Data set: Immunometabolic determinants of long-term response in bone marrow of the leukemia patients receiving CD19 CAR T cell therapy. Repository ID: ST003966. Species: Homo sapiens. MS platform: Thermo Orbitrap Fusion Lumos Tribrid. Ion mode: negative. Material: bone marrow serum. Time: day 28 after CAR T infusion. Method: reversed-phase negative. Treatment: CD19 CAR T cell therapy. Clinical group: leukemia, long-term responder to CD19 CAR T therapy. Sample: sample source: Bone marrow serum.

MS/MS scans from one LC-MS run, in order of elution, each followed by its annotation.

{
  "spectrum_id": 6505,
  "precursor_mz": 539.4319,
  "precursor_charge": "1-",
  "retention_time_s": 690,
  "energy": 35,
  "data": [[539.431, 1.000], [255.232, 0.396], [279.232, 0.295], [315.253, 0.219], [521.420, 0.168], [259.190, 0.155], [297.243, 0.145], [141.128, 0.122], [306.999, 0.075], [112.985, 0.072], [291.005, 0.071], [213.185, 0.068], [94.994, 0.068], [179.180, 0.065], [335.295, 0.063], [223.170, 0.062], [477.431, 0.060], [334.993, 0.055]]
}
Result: Ion C32H59O6-, likely [M-H]- of C32H60O6; structure open.

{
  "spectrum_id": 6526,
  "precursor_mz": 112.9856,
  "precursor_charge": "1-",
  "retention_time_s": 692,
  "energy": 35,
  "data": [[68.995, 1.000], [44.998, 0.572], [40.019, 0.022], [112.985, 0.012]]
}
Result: Composition C2F3O2-; not identified further. Class: Carboxylic acids and derivatives. May be an in-source fragment.

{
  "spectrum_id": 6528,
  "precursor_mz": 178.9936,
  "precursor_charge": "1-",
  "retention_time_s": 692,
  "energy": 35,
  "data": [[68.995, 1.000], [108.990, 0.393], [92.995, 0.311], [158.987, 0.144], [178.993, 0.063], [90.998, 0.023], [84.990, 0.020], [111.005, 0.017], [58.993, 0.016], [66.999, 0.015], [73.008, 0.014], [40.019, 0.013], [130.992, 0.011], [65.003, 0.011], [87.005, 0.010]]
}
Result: Composition C4HF6O-; not identified further.

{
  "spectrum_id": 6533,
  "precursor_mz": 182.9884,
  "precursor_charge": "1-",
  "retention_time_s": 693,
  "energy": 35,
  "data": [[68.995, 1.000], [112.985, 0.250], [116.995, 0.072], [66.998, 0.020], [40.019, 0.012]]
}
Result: Composition C3HF6O2-; not identified further. Class: Organooxygen compounds.

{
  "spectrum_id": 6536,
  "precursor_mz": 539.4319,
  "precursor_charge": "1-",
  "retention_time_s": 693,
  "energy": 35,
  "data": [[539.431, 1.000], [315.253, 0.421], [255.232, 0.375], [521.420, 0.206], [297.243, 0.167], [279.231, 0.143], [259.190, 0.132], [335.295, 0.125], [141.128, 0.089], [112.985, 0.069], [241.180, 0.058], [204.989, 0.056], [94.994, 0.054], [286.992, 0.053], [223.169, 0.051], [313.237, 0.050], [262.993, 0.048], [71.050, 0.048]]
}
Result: Ion C32H59O6-, likely [M-H]- of C32H60O6; structure open.
